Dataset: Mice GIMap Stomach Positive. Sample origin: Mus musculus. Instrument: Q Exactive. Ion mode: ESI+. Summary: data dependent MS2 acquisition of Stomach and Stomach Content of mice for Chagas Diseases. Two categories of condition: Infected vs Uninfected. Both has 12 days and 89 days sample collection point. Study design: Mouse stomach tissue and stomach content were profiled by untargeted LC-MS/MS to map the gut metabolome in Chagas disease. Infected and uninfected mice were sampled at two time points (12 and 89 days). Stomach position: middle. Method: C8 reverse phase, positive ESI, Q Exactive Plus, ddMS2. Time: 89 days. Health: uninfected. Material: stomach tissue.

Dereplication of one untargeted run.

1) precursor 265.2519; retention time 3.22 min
> 50 %: m/z 265.2513 [C18H33O+ (precursor)]
15–50 %: m/z 55.0544 [C4H7+], 67.0542 [C5H7+ loss of C13H26O], 69.0698 [C5H9+ loss of C13H24O], 79.0540 [C6H7+ loss of C12H26O], 81.0697 [C6H9+ loss of C12H24O], 83.0853 [C6H11+ loss of C12H22O], 93.0696 [C7H9+ loss of C11H24O], 95.0853 [C7H11+ loss of C11H22O], 97.1009 [C7H13+ loss of C11H20O], 109.1009 [C8H13+ loss of C10H20O], 121.1008 [C9H13+ loss of C9H20O], 135.1165 [C10H15+ loss of C8H18O], 247.2413 [C18H31+ loss of H2O]
≤ 15 %: m/z 57.0700 [C4H9+], 71.0854 [C5H11+ loss of C13H22O], 72.0806, 97.0646 [C6H9O+ loss of C12H24], 107.0852 [C8H11+ loss of C10H22O], 111.1165 [C8H15+ loss of C10H18O], 123.1164 [C9H15+ loss of C9H18O], 149.1320 [C11H17+ loss of C7H16O]
Interpretation: The ion is C18H33O+. Class: Fatty Acyls. (p = 1.00)

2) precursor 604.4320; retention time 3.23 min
> 50 %: m/z 86.0962 [C5H12N+], 104.1067 [C5H14NO+], 184.0729 [C5H15NO4P+]
15–50 %: m/z 60.0809 [C3H10N+], 124.9995 [C2H6O4P+], 604.4322 [C32H63NO7P+ (precursor)]
≤ 15 %: m/z 55.0544, 56.0497, 58.0653, 67.0541, 69.0697, 71.0728, 81.0697, 95.0852, 98.9839 [H4O4P+], 163.0152, 586.4200 [C32H61NO6P+ loss of H2O]
Interpretation: Lipid: LPC 24:2 (C32H62NO7P, [M+H]+).

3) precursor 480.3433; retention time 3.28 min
> 50 %: m/z 86.0962 [C5H12N+], 104.1067 [C5H14NO+], 124.9995 [C2H6O4P+], 480.3435 [C24H51NO6P+ (precursor)]
15–50 %: m/z 60.0809 [C3H10N+], 184.0729 [C5H15NO4P+]
≤ 15 %: m/z 55.0545, 56.0496, 57.0337, 58.0652, 62.0602, 67.0541, 69.0698, 71.0728, 95.0853, 98.9839 [H4O4P+], 126.0217, 181.0256 [C5H10O5P+], 240.0989 [C8H19NO5P+], 337.2510, 339.2883 [C21H39O3+ loss of C3H12NO3P], 462.2643
Interpretation: The ion is C24H51NO6P+. Class: Glycerophospholipids. (p = 1.00)

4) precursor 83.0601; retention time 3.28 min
> 50 %: m/z 56.0497 [C3H6N+ loss of HCN], 83.0601 [C4H7N2+ (precursor)]
≤ 15 %: m/z 52.0815, 55.0544
Interpretation: Ion C4H7N2+, likely [M+H]+ of C4H6N2; structure open. (p = 0.99).
Ranked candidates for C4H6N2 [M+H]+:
  Fomepizole, Cc1cn[nH]c1 (0.35)
  1-Methylimidazole, Cn1ccnc1 (0.12)
  4-methylimidazole, Cc1cnc[nH]1 (0.10)
  other (0.43)

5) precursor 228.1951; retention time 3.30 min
> 50 %: m/z 67.0542 [C5H7+ loss of C8H19NO2], 95.0853 [C7H11+ loss of C6H15NO2]
15–50 %: m/z 55.0544 [C4H7+ loss of C9H19NO2], 69.0698 [C5H9+ loss of C8H17NO2], 81.0697 [C6H9+ loss of C7H17NO2], 83.0853 [C6H11+ loss of C7H15NO2], 97.1009 [C7H13+ loss of C6H13NO2], 109.1009 [C8H13+ loss of C5H13NO2], 175.1477 [C13H19+ loss of 2 H2O + NH3], 193.1582 [C13H21O+ loss of H2O + NH3], 228.1958 [C13H26NO2+ (precursor)]
≤ 15 %: m/z 79.0540 [C6H7+ loss of C7H19NO2], 91.0539 [C7H7+ loss of C6H19NO2], 93.0696 [C7H9+ loss of C6H17NO2], 111.0802 [C7H11O+ loss of C6H15NO], 116.9516, 118.9670, 119.0852 [C9H11+ loss of C4H15NO2], 133.1007 [C10H13+ loss of C3H13NO2], 151.1479 [C11H19+ loss of C2H7NO2], 210.1121, 211.1690 [C13H23O2+ loss of NH3]
Interpretation: The ion is C13H26NO2+. (p = 1.00)

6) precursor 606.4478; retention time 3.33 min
> 50 %: m/z 86.0962 [C5H12N+], 104.1067 [C5H14NO+], 184.0730 [C5H15NO4P+]
15–50 %: m/z 60.0809 [C3H10N+], 124.9996 [C2H6O4P+], 606.4479 [C32H65NO7P+ (precursor)]
≤ 15 %: m/z 55.0545, 56.0496, 57.0700, 58.0651, 59.0493, 67.0543, 69.0699, 71.0729, 81.0698, 83.0854, 95.0853, 98.9840 [H4O4P+], 258.1103, 588.4366 [C32H63NO6P+ loss of H2O]
Interpretation: LPC 24:1, C32H64NO7P, [M+H]+; lysophosphatidylcholine by its class-specific fragments.

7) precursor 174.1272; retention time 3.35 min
> 50 %: m/z 174.1273 [C12H16N+ (precursor)]
15–50 %: m/z 132.0805 [C9H10N+ loss of C3H6], 146.0597
≤ 15 %: m/z 76.0390, 84.0443, 86.0962 [C5H12N+ loss of C7H4], 87.0996, 91.0538 [C7H7+ loss of C5H9N], 106.0647 [C7H8N+ loss of C5H8], 114.0548, 115.0751, 118.0648 [C8H8N+ loss of C4H8], 128.0491, 128.0704, 128.1068, 131.0727 [C9H9N+•], 144.0804 [C10H10N+ loss of C2H6], 145.0885 [C10H11N+•], 146.0961 [C10H12N+ loss of C2H4], 156.0653, 158.0961 [C11H12N+ loss of CH4], 159.1040 [C11H13N+•]
Interpretation: The ion is C12H16N+. (p = 1.00).
Ranked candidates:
  2,2,4-Trimethyl-1,2-dihydroquinoline, CC1=CC(C)(C)Nc2ccccc21 as [M+H]+ (0.15)
  2-(1,2,3,4-tetrahydroquinolin-2-yl)propan-2-ol, CC(C)(O)C1CCc2ccccc2N1 as [M+H-H2O]+ (0.04)
  other (0.81)

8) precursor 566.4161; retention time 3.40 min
> 50 %: m/z 104.1068 [C5H14NO+], 184.0731 [C5H15NO4P+], 425.3976 [C27H53O3+ loss of C2H8NO4P]
15–50 %: m/z 57.0701 [C4H9+], 59.0492 [C3H7O+], 62.0602 [C2H8NO+], 67.0542 [C5H7+], 71.0854 [C5H11+], 81.0697 [C6H9+], 86.0962 [C5H12N+], 98.9839 [H4O4P+], 124.9997 [C2H6O4P+], 394.4055
≤ 15 %: m/z 55.0544 [C4H7+], 57.0336 [C3H5O+], 60.0809 [C3H10N+], 69.0699 [C5H9+], 85.1010 [C6H13+], 95.0852 [C7H11+], 155.0099 [C3H8O5P+], 548.4034, 566.4181 [C29H61NO7P+ (precursor)]
Interpretation: The ion is C29H61NO7P+. Class: Glycerophospholipids. (p = 0.99)

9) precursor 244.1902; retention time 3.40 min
> 50 %: m/z 86.0962 [C5H12N+ loss of C8H14O3], 113.0342
≤ 15 %: m/z 55.0544 [C4H7+ loss of C9H19NO3], 67.0542, 69.0699 [C5H9+ loss of C8H17NO3], 70.0286, 70.0650 [C4H8N+ loss of C9H18O3], 72.0807 [C4H10N+ loss of C9H16O3], 79.0540, 81.0697 [C6H9+ loss of C7H17NO3], 91.0542 [C7H7+ loss of C6H19NO3], 93.0696, 95.0853, 96.0077, 97.1009, 105.0699, 119.0853, 120.0805 [C8H10N+ loss of C5H16O3], 132.1017, 133.1012 [C10H13+ loss of C3H13NO3], 142.0319, 147.1168
Interpretation: Ion C13H26NO3+, likely [M+H]+ of C13H25NO3; structure open. Class: Carboxylic acids and derivatives. (p = 0.92).
Ranked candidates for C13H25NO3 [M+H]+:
  2-(heptanoylamino)-3-methylpentanoic acid, CCCCCCC(=O)NC(C(=O)O)C(C)CC (in silico) (0.07)
  2-(heptanoylamino)hexanoic acid, CCCCCCC(=O)NC(CCCC)C(=O)O (0.03)
  other (0.90)

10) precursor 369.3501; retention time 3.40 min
> 50 %: m/z 81.0698 [C6H9+], 369.3489 [C27H45+ (precursor)]
15–50 %: m/z 55.0545 [C4H7+], 57.0701 [C4H9+], 67.0542 [C5H7+], 69.0699 [C5H9+], 83.0853 [C6H11+], 93.0697 [C7H9+], 95.0854 [C7H11+], 105.0698 [C8H9+], 107.0853 [C8H11+], 109.1010 [C8H13+], 119.0854 [C9H11+], 121.1009 [C9H13+], 133.1010 [C10H13+], 135.1165 [C10H15+], 147.1165 [C11H15+], 149.1323 [C11H17+], 161.1322 [C12H17+], 324.3250
≤ 15 %: m/z 91.0541 [C7H7+], 175.1474 [C13H19+ loss of C14H26]
Interpretation: The ion is C27H45+. Class: Steroids and steroid derivatives. (p = 1.00)

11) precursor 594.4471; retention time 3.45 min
> 50 %: m/z 86.0962 [C5H12N+], 104.1067 [C5H14NO+], 184.0730 [C5H15NO4P+]
15–50 %: m/z 60.0809 [C3H10N+], 124.9995 [C2H6O4P+], 594.4476 [C31H65NO7P+ (precursor)]
≤ 15 %: m/z 55.0545, 56.0496, 57.0701, 58.0653, 59.0492, 69.0698, 71.0729, 81.0698, 88.0391, 95.0853, 98.9839 [H4O4P+], 163.0148, 409.3656, 576.4372 [C31H63NO6P+ loss of H2O]
Interpretation: Fragments are those of a lysophosphatidylcholine. Mass fits LPC 23:0, C31H64NO7P, as [M+H]+. The spectrum gives chain length, not branching or attachment site.

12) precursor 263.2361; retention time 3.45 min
> 50 %: m/z 67.0542 [C5H7+ loss of C13H24O], 81.0697 [C6H9+ loss of C12H22O], 95.0853 [C7H11+ loss of C11H20O], 263.2360 [C18H31O+ (precursor)]
15–50 %: m/z 79.0541 [C6H7+ loss of C12H24O], 91.0540 [C7H7+ loss of C11H24O], 93.0697 [C7H9+ loss of C11H22O], 105.0696 [C8H9+ loss of C10H22O], 107.0854 [C8H11+ loss of C10H20O], 109.1009 [C8H13+ loss of C10H18O], 119.0852 [C9H11+ loss of C9H20O], 121.1009 [C9H13+ loss of C9H18O], 133.1009 [C10H13+ loss of C8H18O], 147.1165 [C11H15+ loss of C7H16O], 245.2259 [C18H29+ loss of H2O]
≤ 15 %: m/z 55.0544 [C4H7+], 57.0701 [C4H9+], 69.0698 [C5H9+ loss of C13H22O], 123.1165 [C9H15+ loss of C9H16O], 135.1165 [C10H15+ loss of C8H16O], 149.1322 [C11H17+ loss of C7H14O], 161.1321 [C12H17+ loss of C6H14O]
Interpretation: The ion is C18H31O+. Class: Fatty Acyls. (p = 1.00)
